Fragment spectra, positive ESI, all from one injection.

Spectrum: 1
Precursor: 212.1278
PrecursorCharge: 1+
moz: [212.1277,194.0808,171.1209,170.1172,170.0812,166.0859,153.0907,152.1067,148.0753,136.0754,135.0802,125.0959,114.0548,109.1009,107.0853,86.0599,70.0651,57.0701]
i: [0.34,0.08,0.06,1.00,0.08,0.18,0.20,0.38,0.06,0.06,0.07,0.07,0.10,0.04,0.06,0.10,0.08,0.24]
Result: Composition C11H18NO3+; not identified further. tR 149 s.
Peaks: 212.1277: precursor; 170.1172: C9H16NO2+ loss of C2H2O; 170.0812: C8H12NO3+ loss of C3H6; 166.0859: C9H12NO2+ loss of C2H6O; 153.0907: C9H13O2+ loss of C2H5NO; 152.1067: C9H14NO+ loss of C2H4O2; 148.0753: C9H10NO+ loss of C2H8O2; 136.0754: C8H10NO+ loss of C3H8O2; 135.0802: C9H11O+ loss of C2H7NO2; 125.0959: C8H13O+ loss of C3H5NO2; 114.0548: C5H8NO2+ loss of C6H10O; 109.1009: C8H13+ loss of C3H5NO3; 107.0853: C8H11+ loss of C3H7NO3; 86.0599: C4H8NO+ loss of C7H10O2; 70.0651: C4H8N+ loss of C7H10O3; 57.0701: C4H9+ loss of C7H9NO3

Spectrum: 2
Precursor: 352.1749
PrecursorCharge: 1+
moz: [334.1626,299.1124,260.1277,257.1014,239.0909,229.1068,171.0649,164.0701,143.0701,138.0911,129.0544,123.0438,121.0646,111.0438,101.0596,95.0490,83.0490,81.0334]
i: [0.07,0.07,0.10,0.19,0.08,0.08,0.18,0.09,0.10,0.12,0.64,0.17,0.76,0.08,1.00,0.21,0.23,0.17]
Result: Likely formula C18H25NO6 ([M+H]+, ion C18H26NO6+). tR 150 s.
Peaks: 260.1277: C15H18NO3+ loss of C3H8O3; 257.1014: C12H17O6+ loss of C6H9N; 239.0909: C12H15O5+ loss of C6H11NO; 229.1068: C11H17O5+ loss of C7H9NO; 171.0649: C8H11O4+ loss of C10H15NO2; 164.0701: C9H10NO2+ loss of C9H16O4; 143.0701: C7H11O3+; 138.0911: C8H12NO+; 129.0544: C6H9O3+; 123.0438: C7H7O2+; 121.0646: C8H9O+; 111.0438: C6H7O2+; 101.0596: C5H9O2+; 95.0490: C6H7O+; 83.0490: C5H7O+; 81.0334: C5H5O+

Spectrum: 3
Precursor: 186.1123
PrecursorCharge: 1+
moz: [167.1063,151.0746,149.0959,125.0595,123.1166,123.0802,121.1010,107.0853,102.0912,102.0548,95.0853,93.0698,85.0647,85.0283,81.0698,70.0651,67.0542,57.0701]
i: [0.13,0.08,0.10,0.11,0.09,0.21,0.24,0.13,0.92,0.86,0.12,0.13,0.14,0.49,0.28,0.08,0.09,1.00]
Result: Composition C9H16NO3+; not identified further. tR 150 s.
Peaks: 151.0746: C9H11O2+ loss of H2O + NH3; 125.0595: C7H9O2+ loss of C2H7NO; 123.0802: C8H11O+ loss of CH5NO2; 107.0853: C8H11+ loss of CH5NO3; 102.0912: C5H12NO+ loss of C4H4O2; 102.0548: C4H8NO2+ loss of C5H8O; 95.0853: C7H11+ loss of C2H5NO3; 93.0698: C7H9+ loss of C2H7NO3; 85.0647: C5H9O+ loss of C4H7NO2; 85.0283: C4H5O2+ loss of C5H11NO; 81.0698: C6H9+ loss of C3H7NO3; 70.0651: C4H8N+ loss of C5H8O3; 67.0542: C5H7+ loss of C4H9NO3; 57.0701: C4H9+ loss of C5H7NO3

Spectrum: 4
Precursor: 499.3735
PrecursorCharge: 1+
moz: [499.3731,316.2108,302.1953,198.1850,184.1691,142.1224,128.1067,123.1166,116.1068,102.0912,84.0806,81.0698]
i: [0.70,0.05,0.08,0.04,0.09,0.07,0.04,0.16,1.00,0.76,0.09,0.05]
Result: Likely formula C27H50N2O6 ([M+H]+, ion C27H51N2O6+). tR 152 s.
Peaks: 499.3731: precursor; 316.2108: C16H30NO5+ loss of C11H21NO; 302.1953: C15H28NO5+ loss of C12H23NO; 198.1850: C12H24NO+; 184.1691: C11H22NO+; 142.1224: C8H16NO+; 128.1067: C7H14NO+; 123.1166: C9H15+; 116.1068: C6H14NO+; 102.0912: C5H12NO+; 84.0806: C5H10N+; 81.0698: C6H9+

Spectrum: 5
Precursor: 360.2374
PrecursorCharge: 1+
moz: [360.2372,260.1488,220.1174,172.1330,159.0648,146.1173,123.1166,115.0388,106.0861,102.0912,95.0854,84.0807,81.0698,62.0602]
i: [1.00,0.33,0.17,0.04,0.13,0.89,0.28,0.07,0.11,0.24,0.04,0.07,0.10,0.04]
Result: Likely formula C18H33NO6 ([M+H]+, ion C18H34NO6+). tR 154 s.
Chance of each structure for C18H33NO6 [M+H]+: 0.04 COC(=O)CCC(=O)OC1CC(C)(C)N(OCC(C)(C)O)C(C)(C)C1; 0.03 CC(C)(O)CON1C(C)(C)CC(OC(=O)CCCC(=O)O)CC1(C)C; 0.03 CC1(C)CC(O)CC(C)(C)N1CCOCCOC(=O)CCCC(=O)O (in silico); 0.90 not listed
Peaks: 360.2372: precursor; 260.1488: C12H22NO5+ loss of C6H12O; 220.1174: C9H18NO5+ loss of C9H16O; 172.1330: C9H18NO2+ loss of C9H16O4; 159.0648: C7H11O4+; 146.1173: C7H16NO2+; 123.1166: C9H15+; 115.0388: C5H7O3+; 106.0861: C4H12NO2+; 102.0912: C5H12NO+; 95.0854: C7H11+; 84.0807: C5H10N+; 81.0698: C6H9+; 62.0602: C2H8NO+

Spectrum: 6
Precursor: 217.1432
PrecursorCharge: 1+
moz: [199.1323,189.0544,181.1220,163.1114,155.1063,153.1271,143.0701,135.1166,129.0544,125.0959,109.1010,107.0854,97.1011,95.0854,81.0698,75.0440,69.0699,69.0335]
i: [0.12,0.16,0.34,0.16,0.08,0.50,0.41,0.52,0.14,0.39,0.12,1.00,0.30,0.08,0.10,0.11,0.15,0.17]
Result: Likely formula C11H20O4 ([M+H]+, ion C11H21O4+). tR 155 s.
Chance of each structure for C11H20O4 [M+H]+: 0.13 4-hydroxy-6-[(2R)-2-hydroxybutyl]-3,5-dimethyloxan-2-one, CCC(O)CC1OC(=O)C(C)C(O)C1C; 0.07 CCC(O)CC1CCC(C(C)C(=O)O)O1; 0.05 CC(O)C(C)C1CCC(C(C)C(=O)O)O1 (in silico); 0.04 CC(O)C(C)C1OC(=O)C(C)C(O)C1C (in silico); 0.04 4-hydroxy-7-[(2R)-2-hydroxybutyl]-3-methyloxepan-2-one, CCC(O)CC1CCC(O)C(C)C(=O)O1; 0.67 not listed
Peaks: 199.1323: C11H19O3+ loss of H2O; 181.1220: C11H17O2+ loss of 2 H2O; 163.1114: C11H15O+ loss of 3 H2O; 155.1063: C9H15O2+ loss of C2H6O2; 153.1271: C10H17O+ loss of CH2O2 + H2O; 143.0701: C7H11O3+ loss of C4H10O; 135.1166: C10H15+ loss of CH6O4; 129.0544: C6H9O3+ loss of C5H12O; 125.0959: C8H13O+ loss of C3H8O3; 109.1010: C8H13+ loss of C3H8O4; 107.0854: C8H11+ loss of C3H10O4; 97.1011: C7H13+ loss of C4H8O4; 95.0854: C7H11+ loss of C4H10O4; 81.0698: C6H9+ loss of C5H12O4; 75.0440: C3H7O2+ loss of C8H14O2; 69.0699: C5H9+ loss of C6H12O4; 69.0335: C4H5O+ loss of C7H16O3

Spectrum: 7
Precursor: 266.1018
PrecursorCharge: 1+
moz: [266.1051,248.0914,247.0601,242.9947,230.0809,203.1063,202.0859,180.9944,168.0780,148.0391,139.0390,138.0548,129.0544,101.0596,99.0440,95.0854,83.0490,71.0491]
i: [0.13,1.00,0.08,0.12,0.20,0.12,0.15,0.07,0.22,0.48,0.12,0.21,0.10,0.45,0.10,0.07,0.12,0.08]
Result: Likely formula C13H15NO5 ([M+H]+, ion C13H16NO5+). tR 158 s.
Peaks: 248.0914: C13H14NO4+ loss of H2O; 230.0809: C13H12NO3+ loss of 2 H2O; 202.0859: C12H12NO2+ loss of CH2O2 + H2O; 168.0780: C9H12O3+•; 148.0391: C8H6NO2+ loss of C5H10O3; 139.0390: C7H7O3+ loss of C6H9NO2; 138.0548: C7H8NO2+ loss of C6H8O3; 129.0544: C6H9O3+ loss of C7H7NO2; 101.0596: C5H9O2+ loss of C8H7NO3; 99.0440: C5H7O2+ loss of C8H9NO3; 95.0854: C7H11+ loss of C6H5NO5; 83.0490: C5H7O+ loss of C8H9NO4; 71.0491: C4H7O+ loss of C9H9NO4

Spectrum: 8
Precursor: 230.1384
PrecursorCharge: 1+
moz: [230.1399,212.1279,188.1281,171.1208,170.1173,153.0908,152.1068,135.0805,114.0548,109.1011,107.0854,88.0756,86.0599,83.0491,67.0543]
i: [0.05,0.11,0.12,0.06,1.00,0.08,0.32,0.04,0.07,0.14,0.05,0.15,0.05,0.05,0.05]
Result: Composition C11H20NO4+; not identified further. tR 158 s.
Peaks: 230.1399: precursor; 212.1279: C11H18NO3+ loss of H2O; 188.1281: C9H18NO3+ loss of C2H2O; 170.1173: C9H16NO2+ loss of C2H4O2; 153.0908: C9H13O2+ loss of C2H7NO2; 152.1068: C9H14NO+ loss of C2H6O3; 135.0805: C9H11O+ loss of C2H9NO3; 114.0548: C5H8NO2+ loss of C6H12O2; 109.1011: C8H13+ loss of C3H7NO4; 107.0854: C8H11+ loss of C3H9NO4; 88.0756: C4H10NO+ loss of C7H10O3; 86.0599: C4H8NO+ loss of C7H12O3; 83.0491: C5H7O+ loss of C6H13NO3; 67.0543: C5H7+ loss of C6H13NO4

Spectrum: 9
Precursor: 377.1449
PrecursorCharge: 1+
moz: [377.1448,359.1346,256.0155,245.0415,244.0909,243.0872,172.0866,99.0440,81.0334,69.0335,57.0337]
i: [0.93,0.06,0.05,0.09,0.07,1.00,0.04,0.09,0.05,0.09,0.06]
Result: [M+H]+ of Riboflavin (C17H20N4O6); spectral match. Cc1cc2nc3c(=O)[nH]c(=O)nc-3n(CC(O)C(O)C(O)CO)c2cc1C. tR 161 s.
Peaks: 377.1448: precursor; 359.1346: C17H19N4O5+ loss of H2O; 243.0872: C12H11N4O2+ loss of C5H10O4; 172.0866: C10H10N3+; 99.0440: C5H7O2+; 81.0334: C5H5O+; 69.0335: C4H5O+; 57.0337: C3H5O+

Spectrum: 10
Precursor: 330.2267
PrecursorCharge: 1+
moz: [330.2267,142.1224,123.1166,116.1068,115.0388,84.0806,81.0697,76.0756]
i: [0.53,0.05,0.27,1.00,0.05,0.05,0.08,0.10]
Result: Likely formula C17H31NO5 ([M+H]+, ion C17H32NO5+). tR 161 s.
Chance of each structure for C17H31NO5 [M+H]+: 0.09 COCCN1C(C)(C)CC(OC(=O)CCCC(=O)O)CC1(C)C (in silico); 0.06 COCCN1C(C)(C)CC(OC(=O)CCC(=O)OC)CC1(C)C (in silico); 0.85 not listed
Peaks: 330.2267: precursor; 142.1224: C8H16NO+ loss of C9H16O4; 123.1166: C9H15+; 116.1068: C6H14NO+; 115.0388: C5H7O3+; 84.0806: C5H10N+; 81.0697: C6H9+; 76.0756: C3H10NO+

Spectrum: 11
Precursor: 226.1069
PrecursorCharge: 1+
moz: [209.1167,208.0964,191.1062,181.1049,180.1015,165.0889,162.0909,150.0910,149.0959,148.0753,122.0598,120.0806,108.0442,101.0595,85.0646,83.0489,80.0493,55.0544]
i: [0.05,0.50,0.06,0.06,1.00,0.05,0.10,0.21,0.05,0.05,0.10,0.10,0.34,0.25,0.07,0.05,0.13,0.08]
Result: Likely formula C11H15NO4 ([M+H]+, ion C11H16NO4+). tR 161 s.
Chance of each structure for C11H15NO4 [M+H]+: 0.11 5-[2-formyl-5-(hydroxymethyl)pyrrol-1-yl]pentanoic acid, O=Cc1ccc(CO)n1CCCCC(=O)O (in silico); 0.89 not listed
Peaks: 208.0964: C11H14NO3+ loss of H2O; 180.1015: C10H14NO2+ loss of CH2O2; 162.0909: C10H12NO+ loss of CH2O2 + H2O; 150.0910: C9H12NO+ loss of C2H4O3; 149.0959: C10H13O+ loss of CH3NO3; 148.0753: C9H10NO+ loss of C2H6O3; 122.0598: C7H8NO+ loss of C4H8O3; 120.0806: C8H10N+ loss of C3H6O4; 108.0442: C6H6NO+ loss of C5H10O3; 101.0595: C5H9O2+ loss of C6H7NO2; 85.0646: C5H9O+ loss of C6H7NO3; 83.0489: C5H7O+ loss of C6H9NO3; 80.0493: C5H6N+ loss of C6H10O4; 55.0544: C4H7+ loss of C7H9NO4

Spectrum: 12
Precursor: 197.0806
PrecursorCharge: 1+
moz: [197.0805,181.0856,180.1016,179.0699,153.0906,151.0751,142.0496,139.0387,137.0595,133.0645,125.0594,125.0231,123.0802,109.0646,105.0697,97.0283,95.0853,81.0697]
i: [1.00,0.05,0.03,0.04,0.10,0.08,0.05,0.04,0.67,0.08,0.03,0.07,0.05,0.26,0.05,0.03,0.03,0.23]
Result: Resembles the [M+H]+ spectrum of Terrein (CCCC1CC(=O)C(=O)C1=O, m/z 155.0703); the precursor differs by +C2H2O. (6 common, 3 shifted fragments) That gives C10H12O4 ([M+H]+). Treat the relationship as a lead only. tR 162 s.
Peaks: 197.0805: precursor; 179.0699: C10H11O3+ loss of H2O; 151.0751: C9H11O2+ loss of CH2O2; 137.0595: C8H9O2+ loss of C2H4O2; 133.0645: C9H9O+ loss of CH2O2 + H2O; 123.0802: C8H11O+ loss of C2H2O3; 109.0646: C7H9O+ loss of C3H4O3; 81.0697: C6H9+ loss of C4H4O4

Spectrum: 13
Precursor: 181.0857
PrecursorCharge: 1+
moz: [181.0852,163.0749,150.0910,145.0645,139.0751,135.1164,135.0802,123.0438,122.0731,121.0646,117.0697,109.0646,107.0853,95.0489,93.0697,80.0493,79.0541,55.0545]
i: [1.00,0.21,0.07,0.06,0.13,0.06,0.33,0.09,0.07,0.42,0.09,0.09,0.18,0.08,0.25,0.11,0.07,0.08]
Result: Composition C10H13O3+; not identified further. tR 162 s.
Peaks: 181.0852: precursor; 163.0749: C10H11O2+ loss of H2O; 145.0645: C10H9O+ loss of 2 H2O; 139.0751: C8H11O2+ loss of C2H2O; 135.0802: C9H11O+ loss of CH2O2; 123.0438: C7H7O2+ loss of C3H6O; 122.0731: C8H10O+•; 121.0646: C8H9O+ loss of C2H4O2; 117.0697: C9H9+ loss of CH2O2 + H2O; 109.0646: C7H9O+ loss of C3H4O2; 107.0853: C8H11+ loss of C2H2O3; 95.0489: C6H7O+ loss of C4H6O2; 93.0697: C7H9+ loss of C3H4O3; 79.0541: C6H7+ loss of C4H6O3; 55.0545: C4H7+ loss of C6H6O3

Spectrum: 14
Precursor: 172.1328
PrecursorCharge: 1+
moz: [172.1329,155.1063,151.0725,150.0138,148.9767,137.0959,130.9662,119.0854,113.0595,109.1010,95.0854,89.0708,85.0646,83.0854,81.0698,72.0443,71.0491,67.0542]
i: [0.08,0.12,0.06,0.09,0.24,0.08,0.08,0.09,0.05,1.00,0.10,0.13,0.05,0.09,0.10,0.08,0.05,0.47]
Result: Likely formula C9H14O2 ([M+NH4]+, ion C9H18NO2+). tR 167 s.
Peaks: 172.1329: precursor; 155.1063: C9H15O2+ loss of NH3; 137.0959: C9H13O+ loss of H2O + NH3; 119.0854: C9H11+ loss of 2 H2O + NH3; 113.0595: C6H9O2+ loss of C3H9N; 109.1010: C8H13+ loss of CH5NO2; 95.0854: C7H11+ loss of C2H7NO2; 85.0646: C5H9O+ loss of C4H9NO; 83.0854: C6H11+ loss of C3H7NO2; 81.0698: C6H9+ loss of C3H9NO2; 71.0491: C4H7O+ loss of C5H11NO; 67.0542: C5H7+ loss of C4H11NO2

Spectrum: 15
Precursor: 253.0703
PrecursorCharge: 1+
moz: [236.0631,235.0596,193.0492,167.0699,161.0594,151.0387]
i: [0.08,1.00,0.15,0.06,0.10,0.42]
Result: Likely formula C12H12O6 ([M+H]+, ion C12H13O6+). tR 168 s.
Chance of each structure for C12H12O6 [M+H]+: 0.10 Cc1cc(O)cc2c1C(=O)CC(O)(CC(=O)O)O2 (in silico); 0.06 5-(2,4-dihydroxy-6-methylphenyl)-3,5-dioxopentanoic acid, Cc1cc(O)cc(O)c1C(=O)CC(=O)CC(=O)O; 0.06 CC1(O)CC(=O)c2c(CC(=O)O)cc(O)cc2O1 (in silico); 0.78 not listed
Peaks: 235.0596: C12H11O5+ loss of H2O; 193.0492: C10H9O4+ loss of C2H4O2; 167.0699: C9H11O3+ loss of C3H2O3; 161.0594: C10H9O2+ loss of C2H4O4; 151.0387: C8H7O3+ loss of C4H6O3

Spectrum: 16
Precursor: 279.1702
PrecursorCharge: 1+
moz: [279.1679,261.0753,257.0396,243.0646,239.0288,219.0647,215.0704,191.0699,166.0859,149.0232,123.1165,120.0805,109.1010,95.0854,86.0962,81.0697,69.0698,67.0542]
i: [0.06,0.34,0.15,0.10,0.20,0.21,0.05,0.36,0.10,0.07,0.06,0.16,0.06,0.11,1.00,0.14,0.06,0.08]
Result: Likely formula C15H22N2O3 ([M+H]+, ion C15H23N2O3+). Likely class: Carboxylic acids and derivatives. tR 169 s.
Peaks: 279.1679: precursor; 191.0699: C11H11O3+ loss of C4H12N2; 166.0859: C9H12NO2+ loss of C6H11NO; 149.0232: C8H5O3+ loss of C7H18N2; 123.1165: C9H15+ loss of C6H8N2O3; 120.0805: C8H10N+ loss of C7H13NO3; 109.1010: C8H13+ loss of C7H10N2O3; 95.0854: C7H11+ loss of C8H12N2O3; 86.0962: C5H12N+ loss of C10H11NO3; 81.0697: C6H9+ loss of C9H14N2O3; 69.0698: C5H9+; 67.0542: C5H7+

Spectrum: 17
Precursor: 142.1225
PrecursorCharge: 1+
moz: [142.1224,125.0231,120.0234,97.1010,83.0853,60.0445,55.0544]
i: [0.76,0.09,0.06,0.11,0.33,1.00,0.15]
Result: Likely formula C8H15NO ([M+H]+, ion C8H16NO+). tR 170 s.
Chance of each structure for C8H15NO [M+H]+: 0.47 N-Cyclohexylacetamide, CC(=O)NC1CCCCC1; 0.53 not listed
Peaks: 142.1224: precursor; 97.1010: C7H13+ loss of CH3NO; 83.0853: C6H11+ loss of C2H5NO; 60.0445: C2H6NO+ loss of C6H10; 55.0544: C4H7+ loss of C4H9NO

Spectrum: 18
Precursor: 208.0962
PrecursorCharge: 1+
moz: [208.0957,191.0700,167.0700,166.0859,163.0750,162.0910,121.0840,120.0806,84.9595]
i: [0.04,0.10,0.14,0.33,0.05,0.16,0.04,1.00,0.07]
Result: Composition C11H14NO3+; not identified further. Likely class: Carboxylic acids and derivatives. tR 172 s.
Peaks: 208.0957: precursor; 191.0700: C11H11O3+ loss of NH3; 167.0700: C9H11O3+ loss of C2H3N; 166.0859: C9H12NO2+ loss of C2H2O; 163.0750: C10H11O2+ loss of CH3NO; 162.0910: C10H12NO+ loss of CH2O2; 120.0806: C8H10N+ loss of C3H4O3

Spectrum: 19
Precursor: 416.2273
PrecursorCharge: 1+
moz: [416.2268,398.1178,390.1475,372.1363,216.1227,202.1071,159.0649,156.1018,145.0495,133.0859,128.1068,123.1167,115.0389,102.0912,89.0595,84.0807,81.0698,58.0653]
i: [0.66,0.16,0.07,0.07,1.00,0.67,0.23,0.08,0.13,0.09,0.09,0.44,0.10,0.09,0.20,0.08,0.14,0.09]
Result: Likely formula C20H33NO8 ([M+H]+, ion C20H34NO8+). tR 172 s.
Peaks: 416.2268: precursor; 216.1227: C10H18NO4+; 202.1071: C9H16NO4+; 159.0649: C7H11O4+; 156.1018: C8H14NO2+; 145.0495: C6H9O4+; 133.0859: C6H13O3+; 128.1068: C7H14NO+; 123.1167: C9H15+; 115.0389: C5H7O3+; 102.0912: C5H12NO+; 89.0595: C4H9O2+; 84.0807: C5H10N+; 81.0698: C6H9+; 58.0653: C3H8N+

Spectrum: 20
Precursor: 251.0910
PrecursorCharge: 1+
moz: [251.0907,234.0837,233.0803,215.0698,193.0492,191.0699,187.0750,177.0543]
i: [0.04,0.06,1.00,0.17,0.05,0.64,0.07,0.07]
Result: Likely formula C13H14O5 ([M+H]+, ion C13H15O5+). tR 172 s.
Chance of each structure for C13H14O5 [M+H]+: 0.47 Citrinin, CC1=C2C(=COC(C)C2C)C(=O)C(C(=O)O)=C1O; 0.09 Pleosporalin I, CC(=O)CC1CC(=O)c2c(O)cc(O)cc2C1O; 0.06 CC(=O)CC1(O)CC(=O)c2c(O)cc(O)cc2C1; 0.04 CC(=O)C1c2cc(O)cc(O)c2C(=O)CC1(C)O; 0.34 not listed
Peaks: 251.0907: precursor; 233.0803: C13H13O4+ loss of H2O; 215.0698: C13H11O3+ loss of 2 H2O; 193.0492: C10H9O4+ loss of C3H6O; 191.0699: C11H11O3+ loss of C2H4O2; 187.0750: C12H11O2+ loss of CH2O2 + H2O; 177.0543: C10H9O3+ loss of C3H6O2

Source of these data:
Species: Alternaria
Acquired on: Q Exactive
Time: 3 weeks
Material: fungal culture extract
Extract: ethyl acetate
Method: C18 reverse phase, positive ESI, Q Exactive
Project: Chemical and Genetic Fungal Diversity
